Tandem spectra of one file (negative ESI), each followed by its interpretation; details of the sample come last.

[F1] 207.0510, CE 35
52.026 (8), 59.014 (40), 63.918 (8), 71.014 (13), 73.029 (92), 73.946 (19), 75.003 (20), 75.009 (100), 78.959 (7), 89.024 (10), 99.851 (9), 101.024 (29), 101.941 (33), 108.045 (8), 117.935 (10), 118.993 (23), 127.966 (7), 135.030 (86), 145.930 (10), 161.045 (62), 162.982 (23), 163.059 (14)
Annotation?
The ion is C7H11O7-. (p = 0.99). tR 6.2 min.
Peaks: m/z 59.014 C2H3O2- loss of C5H8O5 | m/z 71.014 C3H3O2- loss of C4H8O5 | m/z 73.029 C3H5O2- loss of C4H6O5 | m/z 75.009 C2H3O3- loss of C5H8O4 | m/z 89.024 C3H5O3- loss of C4H6O4 | m/z 101.024 C4H5O3- loss of C3H6O4 | m/z 135.030 C4H7O5- loss of C3H4O2 | m/z 161.045 C6H9O5- loss of CH2O2

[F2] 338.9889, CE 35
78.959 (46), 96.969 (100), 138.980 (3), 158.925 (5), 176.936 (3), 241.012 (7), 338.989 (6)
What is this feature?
Ion C6H13O12P2-, likely [M-H]- of C6H14O12P2; structure open. (p = 0.99). tR 6.2 min.
Possible structures for C6H14O12P2 [M-H]- (probability): Fosfructose, O=P(O)(O)OCC1OC(O)(COP(=O)(O)O)C(O)C1O (0.30) | 1,6-di-O-phosphono-fructose, O=C(COP(=O)(O)O)C(O)C(O)C(O)COP(=O)(O)O (0.14) | Fructose 2,6-bisphosphate, O=P(O)(O)OCC1OC(CO)(OP(=O)(O)O)C(O)C1O (0.13) | not listed (0.43)
Peaks: m/z 78.959 O3P- | m/z 96.969 H2O4P- | m/z 241.012 C6H10O8P- loss of H3PO4 | m/z 338.989 C6H13O12P2- (precursor)

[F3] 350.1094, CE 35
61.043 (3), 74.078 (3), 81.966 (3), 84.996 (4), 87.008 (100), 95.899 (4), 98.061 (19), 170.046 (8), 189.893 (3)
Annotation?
Ion C13H20NO10-, likely [M-H]- of C13H21NO10; structure open. Class: Organooxygen compounds. (p = 0.94). tR 6.3 min.
Possible structures for C13H21NO10 [M-H]- (probability): N-Acetyl-9-O-acetylneuraminic acid, CC(=O)NC1C(O)CC(O)(C(=O)O)OC1C(O)C(O)COC(C)=O (0.47) | 7-O-Acetyl-N-acetylneuraminic acid, CC(=O)NC1C(O)CC(O)(C(=O)O)OC1C(OC(C)=O)C(O)CO (0.10) | CC(=O)NC(C(O)CC(=O)C(=O)O)C(O)C(O)C(O)COC(C)=O (0.05) | CC(=O)NC1C(O)CC(O)(C(=O)O)OC1C(O)C(CO)OC(C)=O (0.04) | CC(=O)NC1C(OC(C)=O)CC(O)(C(=O)O)OC1C(O)C(O)CO (0.03) | not listed (0.31)
Peaks: m/z 87.008 C3H3O3- | m/z 98.061 C5H8NO- | m/z 170.046 C7H8NO4- loss of C6H12O6

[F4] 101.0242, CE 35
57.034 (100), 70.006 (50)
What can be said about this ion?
The ion is C4H5O3-. May be an in-source fragment. (p = 0.93). tR 6.3 min.
Peaks: m/z 57.034 C3H5O- loss of CO2

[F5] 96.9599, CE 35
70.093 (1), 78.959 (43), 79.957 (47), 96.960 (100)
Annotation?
The ion is HO4S-. May be an in-source fragment. (p = 0.95). tR 6.3 min.

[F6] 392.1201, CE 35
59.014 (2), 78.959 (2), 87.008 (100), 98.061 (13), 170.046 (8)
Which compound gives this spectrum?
Ion C15H22NO11-, likely [M-H]- of C15H23NO11; structure open. (p = 0.91). tR 6.3 min.
Possible structures for C15H23NO11 [M-H]- (probability): CC(=O)NC1C(O)CC(O)(C(=O)O)OC1C(O)C(COC(C)=O)OC(C)=O (0.18) | CC(=O)NC1C(O)CC(O)(C(=O)O)OC1C(OC(C)=O)C(O)COC(C)=O (0.12) | CC(=O)NC(C(O)CC(=O)C(=O)O)C(O)C(OC(C)=O)C(O)COC(C)=O (0.03) | not listed (0.67)
Peaks: m/z 87.008 C3H3O3- | m/z 98.061 C5H8NO- | m/z 170.046 C7H8NO4-

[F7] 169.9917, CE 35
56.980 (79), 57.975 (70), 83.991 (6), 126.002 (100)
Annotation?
Ion C6H4NO3S-, likely [M-H]- of C6H5NO3S; structure open. (p = 0.99). tR 6.3 min.
Possible structures for C6H5NO3S [M-H]- (probability): 2-acetyl-1,3-thiazole-4-carboxylic acid, CC(=O)c1nc(C(=O)O)cs1 (0.23) | 5-acetyl-1,3-thiazole-2-carboxylic acid, CC(=O)c1cnc(C(=O)O)s1 (0.04) | 2-acetyl-1,3-thiazole-5-carboxylic acid, CC(=O)c1ncc(C(=O)O)s1 (0.03) | not listed (0.70)
Peaks: m/z 56.980 C2HS- loss of C4H3NO3 | m/z 57.975 CNS- loss of C5H4O3 | m/z 83.991 C3H2NS- loss of C3H2O3 | m/z 126.002 C5H4NOS- loss of CO2

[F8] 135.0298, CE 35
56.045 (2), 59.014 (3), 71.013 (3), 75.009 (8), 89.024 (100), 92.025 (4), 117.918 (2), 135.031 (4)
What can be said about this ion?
The ion is C4H7O5-. (p = 1.00). tR 6.3 min.
Peaks: m/z 75.009 C2H3O3- loss of C2H4O2 | m/z 89.024 C3H5O3- loss of CH2O2 | m/z 135.031 C4H7O5- (precursor)

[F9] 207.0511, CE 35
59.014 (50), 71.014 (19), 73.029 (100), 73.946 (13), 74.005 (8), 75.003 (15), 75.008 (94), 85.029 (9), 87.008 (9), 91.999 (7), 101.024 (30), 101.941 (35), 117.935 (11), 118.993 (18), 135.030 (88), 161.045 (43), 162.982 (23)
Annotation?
The ion is C7H11O7-. (p = 0.99). tR 6.3 min.
Peaks: m/z 59.014 C2H3O2- loss of C5H8O5 | m/z 71.014 C3H3O2- loss of C4H8O5 | m/z 73.029 C3H5O2- loss of C4H6O5 | m/z 75.008 C2H3O3- loss of C5H8O4 | m/z 85.029 C4H5O2- loss of C3H6O5 | m/z 87.008 C3H3O3- loss of C4H8O4 | m/z 101.024 C4H5O3- loss of C3H6O4 | m/z 135.030 C4H7O5- loss of C3H4O2 | m/z 161.045 C6H9O5- loss of CH2O2

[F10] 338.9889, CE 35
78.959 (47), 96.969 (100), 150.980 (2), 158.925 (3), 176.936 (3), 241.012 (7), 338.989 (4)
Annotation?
Ion C6H13O12P2-, likely [M-H]- of C6H14O12P2; structure open. (p = 0.99). tR 6.3 min.
Possible structures for C6H14O12P2 [M-H]- (probability): Fosfructose, O=P(O)(O)OCC1OC(O)(COP(=O)(O)O)C(O)C1O (0.30) | 1,6-di-O-phosphono-fructose, O=C(COP(=O)(O)O)C(O)C(O)C(O)COP(=O)(O)O (0.14) | Fructose 2,6-bisphosphate, O=P(O)(O)OCC1OC(CO)(OP(=O)(O)O)C(O)C1O (0.13) | not listed (0.43)
Peaks: m/z 78.959 O3P- | m/z 96.969 H2O4P- | m/z 241.012 C6H10O8P- loss of H3PO4 | m/z 338.989 C6H13O12P2- (precursor)

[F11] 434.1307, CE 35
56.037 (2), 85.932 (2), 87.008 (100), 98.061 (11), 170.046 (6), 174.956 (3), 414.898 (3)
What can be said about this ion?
Best ion formula, uncertain: C17H24NO12-. (p = 0.72). tR 6.3 min.
Possible structures for C17H25NO12 [M-H]- (probability): CC(=O)NC1C(O)CC(O)(C(=O)O)OC1C(OC(C)=O)C(COC(C)=O)OC(C)=O (0.33) | not listed (0.67)
Peaks: m/z 87.008 C3H3O3- | m/z 98.061 C5H8NO- | m/z 170.046 C7H8NO4-

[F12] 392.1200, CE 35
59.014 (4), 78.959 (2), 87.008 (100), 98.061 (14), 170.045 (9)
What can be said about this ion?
Ion C15H22NO11-, likely [M-H]- of C15H23NO11; structure open. Class: Organooxygen compounds. (p = 0.92). tR 6.4 min.
Possible structures for C15H23NO11 [M-H]- (probability): CC(=O)NC1C(O)CC(O)(C(=O)O)OC1C(O)C(COC(C)=O)OC(C)=O (0.18) | CC(=O)NC1C(O)CC(O)(C(=O)O)OC1C(OC(C)=O)C(O)COC(C)=O (0.12) | CC(=O)NC(C(O)CC(=O)C(=O)O)C(O)C(OC(C)=O)C(O)COC(C)=O (0.03) | not listed (0.67)
Peaks: m/z 59.014 C2H3O2- | m/z 87.008 C3H3O3- | m/z 98.061 C5H8NO- | m/z 170.045 C7H8NO4-

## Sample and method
Organism: Homo sapiens
Instrument: Thermo Fusion Tribrid Orbitrap
Preparation in this study: Biopsies (~5 mg) homogenised in 80% methanol, centrifuged, dried, reconstituted in 15% acetonitrile; reversed-phase UPLC CSH C18 on Orbitrap Fusion Tribrid, untargeted LC-MS.
Treatment: after FMT-AID
Clinical group: ulcerative colitis
Material: colon biopsy
This injection: factor: Post-FMT; sample source: Biopsy
Data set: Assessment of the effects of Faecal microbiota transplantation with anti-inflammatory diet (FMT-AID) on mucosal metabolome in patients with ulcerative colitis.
